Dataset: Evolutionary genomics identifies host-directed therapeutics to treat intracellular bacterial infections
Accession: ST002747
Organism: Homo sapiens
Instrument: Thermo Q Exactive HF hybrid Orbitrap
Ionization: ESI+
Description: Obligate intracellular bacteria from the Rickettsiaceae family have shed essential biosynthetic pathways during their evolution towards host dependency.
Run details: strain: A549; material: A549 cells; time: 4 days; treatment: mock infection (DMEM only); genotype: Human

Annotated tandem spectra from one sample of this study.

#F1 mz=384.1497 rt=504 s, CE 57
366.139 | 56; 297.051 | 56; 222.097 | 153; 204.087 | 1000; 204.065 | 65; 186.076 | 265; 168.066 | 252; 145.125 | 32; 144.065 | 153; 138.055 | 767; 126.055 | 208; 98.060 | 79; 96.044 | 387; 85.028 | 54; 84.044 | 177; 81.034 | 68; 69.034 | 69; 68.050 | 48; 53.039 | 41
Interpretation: Level 2: Gal.beta.1-4GlcNAc | C14H25NO11 | [M+H]+ | CC(=O)NC1C(O)OC(CO)C(OC2OC(CO)C(O)C(O)C2O)C1O No standard was run, so an isomer is possible. Belongs to Organic oxygen compounds / Organooxygen compounds.
Peak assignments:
  53.039: C4H5+
  68.050: C4H6N+
  69.034: C4H5O+
  81.034: C5H5O+
  84.044: C4H6NO+
  85.028: C4H5O2+
  96.044: C5H6NO+
  98.060: C5H8NO+
  126.055: C6H8NO2+
  138.055: C7H8NO2+
  144.065: C6H10NO3+
  168.066: C8H10NO3+
  186.076: C8H12NO4+
  204.087: C8H14NO5+
  222.097: C8H16NO6+
  366.139: C14H24NO10+ (H2O lost)

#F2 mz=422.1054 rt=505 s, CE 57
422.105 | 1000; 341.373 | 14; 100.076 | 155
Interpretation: [M+K]+ of C14H25NO11: Gal.beta.1-4GlcNAc, CC(=O)NC1C(O)OC(CO)C(OC2OC(CO)C(O)C(O)C2O)C1O, or an isomer much like it. Likely class: Organooxygen compounds. Another ion of the same compound would help confirm this.
Peak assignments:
  100.076: C5H10NO+
  422.105: precursor

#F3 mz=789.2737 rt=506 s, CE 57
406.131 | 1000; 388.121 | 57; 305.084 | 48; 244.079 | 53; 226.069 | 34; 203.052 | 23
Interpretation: Composition C28H50N2NaO22+; not identified further. Likely class: Organooxygen compounds.
Peak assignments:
  244.079: C8H15NNaO6+
  388.121: C14H23NNaO10+
  406.131: C14H25NNaO11+

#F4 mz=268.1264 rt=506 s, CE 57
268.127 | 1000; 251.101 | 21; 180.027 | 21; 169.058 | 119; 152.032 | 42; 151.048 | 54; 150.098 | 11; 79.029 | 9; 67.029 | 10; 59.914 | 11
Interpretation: Ion C10H19N3NaO4+, likely [M+Na]+ of C10H19N3O4; structure open. Likely class: Carboxylic acids and derivatives.
Chance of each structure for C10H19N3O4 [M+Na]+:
  H-Val-Gln-OH, CC(C)C(N)C(=O)NC(CCC(N)=O)C(=O)O (0.29)
  Glutaminyl-Valine, CC(C)C(NC(=O)C(N)CCC(N)=O)C(=O)O (0.06)
  something else (0.65)
Peak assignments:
  67.029: C3H3N2+
  79.029: C4H3N2+
  151.048: C5H8N2NaO2+
  152.032: C5H7NNaO3+
  169.058: C5H10N2NaO3+ (C5H9NO lost)
  180.027: C6H7NNaO4+ (C4H12N2 lost)
  251.101: C10H16N2NaO4+ (NH3 lost)
  268.127: precursor

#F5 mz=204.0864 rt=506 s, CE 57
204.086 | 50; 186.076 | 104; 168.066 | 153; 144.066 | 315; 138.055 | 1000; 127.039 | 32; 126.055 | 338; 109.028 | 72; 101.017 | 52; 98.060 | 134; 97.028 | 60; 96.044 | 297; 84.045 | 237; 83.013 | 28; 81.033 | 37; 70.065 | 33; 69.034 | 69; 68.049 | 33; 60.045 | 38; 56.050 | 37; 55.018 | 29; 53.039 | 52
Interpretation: Composition C8H14NO5+; not identified further. Likely class: Organooxygen compounds.
Peak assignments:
  53.039: C4H5+
  69.034: C4H5O+
  84.045: C4H6NO+
  96.044: C5H6NO+
  97.028: C5H5O2+
  98.060: C5H8NO+
  109.028: C6H5O2+ (C2H9NO3 lost)
  126.055: C6H8NO2+ (C2H6O3 lost)
  138.055: C7H8NO2+ (CH6O3 lost)
  144.066: C6H10NO3+ (C2H4O2 lost)
  168.066: C8H10NO3+ (2 H2O lost)
  186.076: C8H12NO4+ (H2O lost)
  204.086: precursor

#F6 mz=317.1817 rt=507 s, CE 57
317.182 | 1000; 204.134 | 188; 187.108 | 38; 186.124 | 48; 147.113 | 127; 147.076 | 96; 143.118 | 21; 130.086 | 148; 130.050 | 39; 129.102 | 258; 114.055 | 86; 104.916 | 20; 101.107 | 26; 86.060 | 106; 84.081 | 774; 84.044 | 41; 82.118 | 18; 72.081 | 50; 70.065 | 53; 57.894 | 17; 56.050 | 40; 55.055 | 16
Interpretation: Ion C13H25N4O5+, likely [M+H]+ of C13H24N4O5; structure open. Likely class: Polypeptides.
Chance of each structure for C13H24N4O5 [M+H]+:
  CC(=O)NC(C)C(=O)NCC(=O)NC(CCCCN)C(=O)O (in silico) (0.20)
  something else (0.80)
Peak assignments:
  56.050: C3H6N+
  70.065: C4H8N+
  72.081: C4H10N+
  84.044: C4H6NO+
  84.081: C5H10N+
  86.060: C4H8NO+
  114.055: C5H8NO2+
  129.102: C6H13N2O+
  130.050: C5H8NO3+
  130.086: C6H12NO2+
  147.076: C5H11N2O3+
  147.113: C6H15N2O2+
  186.124: C8H16N3O2+
  187.108: C8H15N2O3+
  204.134: C8H18N3O3+
  317.182: precursor

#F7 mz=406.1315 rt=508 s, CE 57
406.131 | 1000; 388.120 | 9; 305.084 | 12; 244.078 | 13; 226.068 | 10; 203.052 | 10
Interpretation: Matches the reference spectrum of Gal.beta.1-4GlcNAc. Formula C14H25NO11, ion [M+Na]+, structure CC(=O)NC1C(O)OC(CO)C(OC2OC(CO)C(O)C(O)C2O)C1O. The isomer Glycan Lacto-N-biose (CC(=O)NC1C(O)OC(CO)C(O)C1OC1OC(CO)C(O)C(O)C1O) fits about as well. (Organooxygen compounds) May be an in-source fragment of F3.
Peak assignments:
  203.052: C6H12NaO6+
  226.068: C8H13NNaO5+
  244.078: C8H15NNaO6+
  305.084: C10H18NaO9+
  388.120: C14H23NNaO10+ (H2O lost)
  406.131: precursor

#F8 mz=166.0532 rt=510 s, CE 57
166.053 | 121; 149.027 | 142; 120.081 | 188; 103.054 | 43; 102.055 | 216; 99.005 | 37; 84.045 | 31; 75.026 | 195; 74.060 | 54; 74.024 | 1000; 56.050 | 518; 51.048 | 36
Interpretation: Level 2: Methionine sulfoxide | C5H11NO3S | [M+H]+ | C(N)(CCS(C)=O)C(=O)O. Belongs to Carboxylic acids and derivatives.
Peak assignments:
  56.050: C3H6N+
  74.024: C2H4NO2+ (C3H8OS lost)
  74.060: C3H8NO+ (C2H4O2S lost)
  84.045: C4H6NO+ (CH6O2S lost)
  102.055: C4H8NO2+ (piece *CCC(N)C(=O)O)
  149.027: C5H9O3S+ (NH3 lost)
  166.053: precursor

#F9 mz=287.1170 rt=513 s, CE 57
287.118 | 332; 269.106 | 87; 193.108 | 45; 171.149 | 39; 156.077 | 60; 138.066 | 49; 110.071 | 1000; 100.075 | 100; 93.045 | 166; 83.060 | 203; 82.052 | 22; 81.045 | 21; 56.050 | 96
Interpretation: Ion C11H19N4O3S+, likely [M+H]+ of C11H18N4O3S; structure open. Likely class: Carboxylic acids and derivatives.
Chance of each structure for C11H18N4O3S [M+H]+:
  Histidylmethionine, CSCCC(NC(=O)C(N)Cc1c[nH]cn1)C(=O)O (0.30)
  methionylhistidine, CSCCC(N)C(=O)NC(Cc1cnc[nH]1)C(=O)O (0.05)
  something else (0.65)
Peak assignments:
  56.050: C3H6N+
  83.060: C4H7N2+
  93.045: C5H5N2+
  100.075: C5H10NO+
  110.071: C5H8N3+
  138.066: C6H8N3O+
  156.077: C6H10N3O2+
  193.108: C9H13N4O+ (C2H6O2S lost)
  269.106: C11H17N4O2S+ (H2O lost)
  287.118: precursor

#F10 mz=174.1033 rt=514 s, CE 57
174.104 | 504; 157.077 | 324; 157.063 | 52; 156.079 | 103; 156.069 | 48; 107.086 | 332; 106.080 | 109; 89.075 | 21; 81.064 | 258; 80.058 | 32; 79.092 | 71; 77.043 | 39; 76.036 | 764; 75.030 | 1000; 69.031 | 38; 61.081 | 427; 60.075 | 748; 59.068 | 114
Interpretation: Not annotated.

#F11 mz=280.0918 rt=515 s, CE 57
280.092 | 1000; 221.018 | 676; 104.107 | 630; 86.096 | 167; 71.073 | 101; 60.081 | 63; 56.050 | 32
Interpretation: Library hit: Glycero-3-phosphocholine; C8H20NO6P; [M+Na]+; C[N+](C)(C)CCOP(=O)([O-])OCC(O)CO. Class: Lipids and lipid-like molecules / Glycerophospholipids.
Peak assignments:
  60.081: C3H10N+ protonated trimethylamine
  86.096: C5H12N+
  104.107: C5H14NO+ choline
  221.018: C5H11NaO6P+ (piece *CCOP(=O)([O-])OCC(O)CO)
  280.092: precursor

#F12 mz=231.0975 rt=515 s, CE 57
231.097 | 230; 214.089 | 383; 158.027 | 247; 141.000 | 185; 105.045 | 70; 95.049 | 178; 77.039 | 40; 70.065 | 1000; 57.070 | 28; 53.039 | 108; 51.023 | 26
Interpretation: Ion C9H15N2O5+, likely [M+H]+ of C9H14N2O5; structure open.
Chance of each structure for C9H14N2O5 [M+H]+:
  H-Pro-Asp-OH, O=C(O)CC(NC(=O)C1CCCN1)C(=O)O (0.52)
  something else (0.48)
Peak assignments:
  53.039: C4H5+
  70.065: C4H8N+
  77.039: C6H5+
  95.049: C6H7O+
  105.045: C6H5N2+
  231.097: precursor

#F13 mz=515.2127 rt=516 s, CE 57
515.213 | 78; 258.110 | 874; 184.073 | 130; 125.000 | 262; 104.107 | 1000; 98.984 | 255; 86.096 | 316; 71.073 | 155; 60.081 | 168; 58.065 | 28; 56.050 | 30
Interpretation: Composition C16H41N2O12P2+; not identified further. Likely class: Glycerophospholipids.
Peak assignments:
  60.081: C3H10N+
  86.096: C5H12N+
  98.984: H4O4P+
  104.107: C5H14NO+
  125.000: C2H6O4P+
  184.073: C5H15NO4P+
  258.110: C8H21NO6P+
  515.213: precursor

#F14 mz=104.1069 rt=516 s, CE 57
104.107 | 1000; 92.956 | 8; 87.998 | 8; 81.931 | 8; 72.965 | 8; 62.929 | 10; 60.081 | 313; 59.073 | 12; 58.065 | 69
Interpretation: Composition C5H14NO+; not identified further. Likely class: Organonitrogen compounds. May be an in-source fragment.
Peak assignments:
  58.065: C3H8N+ (C2H6O lost)
  60.081: C3H10N+ (C2H4O lost)
  104.107: precursor

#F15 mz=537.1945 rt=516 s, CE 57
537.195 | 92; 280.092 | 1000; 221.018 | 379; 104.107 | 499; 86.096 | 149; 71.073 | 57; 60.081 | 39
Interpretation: Composition C16H40N2NaO12P2+; not identified further. Likely class: Glycerophospholipids.
Peak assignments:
  86.096: C5H12N+
  104.107: C5H14NO+
  280.092: C8H20NNaO6P+
  537.195: precursor

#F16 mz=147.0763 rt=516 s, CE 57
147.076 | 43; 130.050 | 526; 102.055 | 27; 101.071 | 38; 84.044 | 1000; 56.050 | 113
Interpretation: [M+H]+ of Glutamine (C5H10N2O3); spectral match. N=C(O)CCC(N)C(=O)O. (Carboxylic acids and derivatives).
Peak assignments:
  56.050: C3H6N+ (C2H5NO3 lost)
  84.044: C4H6NO+ (CH5NO2 lost)
  101.071: C4H9N2O+ (CH2O2 lost)
  102.055: C4H8NO2+ (CH3NO lost)
  130.050: C5H8NO3+ (NH3 lost)
  147.076: precursor

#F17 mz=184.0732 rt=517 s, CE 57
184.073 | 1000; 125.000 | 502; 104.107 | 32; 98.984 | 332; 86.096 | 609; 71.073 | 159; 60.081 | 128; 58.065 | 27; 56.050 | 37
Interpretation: Composition C5H15NO4P+; not identified further.
Peak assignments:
  56.050: C3H6N+
  58.065: C3H8N+
  60.081: C3H10N+
  86.096: C5H12N+ (H3PO4 lost)
  98.984: H4O4P+ (C5H11N lost)
  104.107: C5H14NO+ (HPO3 lost)
  125.000: C2H6O4P+ (C3H9N lost)
  184.073: precursor

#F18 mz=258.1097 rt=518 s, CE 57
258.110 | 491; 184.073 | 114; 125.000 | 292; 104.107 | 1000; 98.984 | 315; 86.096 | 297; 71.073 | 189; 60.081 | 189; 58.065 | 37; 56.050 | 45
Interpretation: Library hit: Glycero-3-phosphocholine; C8H21NO6P; [M]+; C[N+](C)(C)CCOP(=O)(O)OCC(O)CO. Belongs to Glycerophospholipids.
Peak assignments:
  56.050: C3H6N+
  58.065: C3H8N+
  60.081: C3H10N+
  86.096: C5H12N+
  98.984: H4O4P+
  104.107: C5H14NO+
  125.000: C2H6O4P+
  184.073: C5H15NO4P+ (C3H6O2 lost)
  258.110: precursor

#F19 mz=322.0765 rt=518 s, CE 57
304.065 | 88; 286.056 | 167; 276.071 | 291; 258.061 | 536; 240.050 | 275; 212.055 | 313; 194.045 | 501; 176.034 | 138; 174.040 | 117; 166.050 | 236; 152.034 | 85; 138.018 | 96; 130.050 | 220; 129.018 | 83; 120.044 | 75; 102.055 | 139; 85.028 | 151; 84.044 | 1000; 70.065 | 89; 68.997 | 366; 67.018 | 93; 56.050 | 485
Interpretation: Composition C11H16NO10+; not identified further. Likely class: Carboxylic acids and derivatives.
Peak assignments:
  56.050: C3H6N+
  67.018: C4H3O+
  68.997: C3HO2+
  70.065: C4H8N+
  84.044: C4H6NO+
  85.028: C4H5O2+
  102.055: C4H8NO2+
  120.044: C7H6NO+
  129.018: C5H5O4+
  130.050: C5H8NO3+
  138.018: C6H4NO3+
  152.034: C7H6NO3+
  166.050: C8H8NO3+
  174.040: C6H8NO5+
  176.034: C9H6NO3+
  194.045: C9H8NO4+
  212.055: C9H10NO5+
  240.050: C10H10NO6+ (CH6O4 lost)
  258.061: C10H12NO7+ (CH2O2 + H2O lost)
  276.071: C10H14NO8+ (CH2O2 lost)
  286.056: C11H12NO8+ (2 H2O lost)
  304.065: C11H14NO9+ (H2O lost)

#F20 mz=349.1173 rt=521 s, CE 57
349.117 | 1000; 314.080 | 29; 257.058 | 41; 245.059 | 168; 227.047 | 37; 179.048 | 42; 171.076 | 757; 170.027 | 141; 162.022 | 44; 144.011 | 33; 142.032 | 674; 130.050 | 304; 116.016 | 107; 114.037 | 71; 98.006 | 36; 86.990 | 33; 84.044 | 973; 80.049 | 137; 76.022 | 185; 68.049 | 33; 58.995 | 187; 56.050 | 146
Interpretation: Ion C12H21N4O6S+, likely [M+H]+ of C12H20N4O6S; structure open. Likely class: Carboxylic acids and derivatives.
Peak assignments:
  56.050: C3H6N+
  58.995: C2H3S+
  76.022: C2H6NS+
  80.049: C5H6N+
  84.044: C4H6NO+
  114.037: C5H8NS+
  116.016: C4H6NOS+
  130.050: C5H8NO3+
  142.032: C6H8NOS+
  162.022: C5H8NO3S+
  170.027: C7H8NO2S+
  171.076: C7H11N2O3+
  179.048: C5H11N2O3S+
  245.059: C9H13N2O4S+
  349.117: precursor

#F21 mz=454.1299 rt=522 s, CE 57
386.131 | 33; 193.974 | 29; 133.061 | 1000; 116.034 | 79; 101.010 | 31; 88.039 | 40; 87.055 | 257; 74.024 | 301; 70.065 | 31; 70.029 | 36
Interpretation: Level 4: C15H23N3O13 | [M+H]+.
Peak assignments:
  74.024: C2H4NO2+
  87.055: C3H7N2O+
  88.039: C3H6NO2+
  116.034: C4H6NO3+
  133.061: C4H9N2O3+

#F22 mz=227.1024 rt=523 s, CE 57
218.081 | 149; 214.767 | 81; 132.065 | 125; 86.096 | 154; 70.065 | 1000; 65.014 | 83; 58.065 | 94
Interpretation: Composition C10H15N2O4+; not identified further.
Peak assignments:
  58.065: C3H8N+
  65.014: C3HN2+
  70.065: C4H8N+
  86.096: C5H12N+
  132.065: C5H10NO3+ (C5H5NO lost)

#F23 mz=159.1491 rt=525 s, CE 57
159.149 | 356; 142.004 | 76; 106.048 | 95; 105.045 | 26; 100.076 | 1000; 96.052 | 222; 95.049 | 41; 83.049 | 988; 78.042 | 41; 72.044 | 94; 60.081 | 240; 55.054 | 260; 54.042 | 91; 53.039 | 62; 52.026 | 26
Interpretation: Composition C8H19N2O+; not identified further.
Chance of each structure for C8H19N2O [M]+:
  (5-amino-5-oxopentyl)-trimethylazanium, C[N+](C)(C)CCCCC(N)=O (0.07)
  (5-amino-5-oxopentan-2-yl)-trimethylazanium, CC(CCC(N)=O)[N+](C)(C)C (0.04)
  CC(CC(N)=O)C[N+](C)(C)C (in silico) (0.03)
  something else (0.86)
Peak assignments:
  53.039: C4H5+
  55.054: C4H7+
  60.081: C3H10N+ (C5H9NO lost)
  72.044: C3H6NO+ (C5H13N lost)
  83.049: C5H7O+ (C3H12N2 lost)
  100.076: C5H10NO+ (C3H9N lost)
  159.149: precursor

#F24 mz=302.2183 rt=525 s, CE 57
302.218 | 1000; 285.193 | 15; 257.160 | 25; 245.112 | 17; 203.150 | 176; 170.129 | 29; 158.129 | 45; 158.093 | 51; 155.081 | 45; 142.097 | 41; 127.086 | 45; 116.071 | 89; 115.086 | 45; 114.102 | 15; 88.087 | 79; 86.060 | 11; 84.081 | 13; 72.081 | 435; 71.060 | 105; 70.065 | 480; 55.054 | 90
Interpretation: Level 3: related to the [M+H]+ ion of Valylarginine, CC(C)C(N)C(=O)NC(CCCN=C(N)N)C(=O)O, with +C2H4 (+28.0313 Da). 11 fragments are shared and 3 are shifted. That gives C13H27N5O3 ([M+H]+). Treat the relationship as a lead only.
Peak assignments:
  55.054: C4H7+
  70.065: C4H8N+
  72.081: C4H10N+
  84.081: C5H10N+
  88.087: C3H10N3+
  114.102: C5H12N3+
  115.086: C5H11N2O+
  116.071: C5H10NO2+
  127.086: C6H11N2O+
  142.097: C6H12N3O+
  158.093: C6H12N3O2+
  158.129: C7H16N3O+
  170.129: C8H16N3O+
  203.150: C8H19N4O2+ (C5H9NO lost)
  285.193: C13H25N4O3+ (NH3 lost)
  302.218: precursor

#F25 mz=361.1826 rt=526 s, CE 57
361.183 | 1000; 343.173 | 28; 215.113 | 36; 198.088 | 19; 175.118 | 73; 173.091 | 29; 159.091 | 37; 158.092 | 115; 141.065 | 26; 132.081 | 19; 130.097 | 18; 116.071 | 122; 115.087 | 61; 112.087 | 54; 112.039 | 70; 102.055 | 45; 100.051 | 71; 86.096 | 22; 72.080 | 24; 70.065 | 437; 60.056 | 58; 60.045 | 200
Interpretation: Ion C13H25N6O6+, likely [M+H]+ of C13H24N6O6; structure open. Likely class: Polypeptides.
Peak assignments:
  60.045: C2H6NO+
  70.065: C4H8N+
  72.080: C4H10N+
  86.096: C5H12N+
  100.051: C3H6N3O+
  102.055: C4H8NO2+
  112.039: C5H6NO2+
  112.087: C5H10N3+
  115.087: C5H11N2O+
  116.071: C5H10NO2+
  130.097: C5H12N3O+
  132.081: C9H10N+
  158.092: C6H12N3O2+
  159.091: C10H11N2+
  175.118: C6H15N4O2+
  198.088: C8H12N3O3+
  343.173: C13H23N6O5+ (H2O lost)
  361.183: precursor
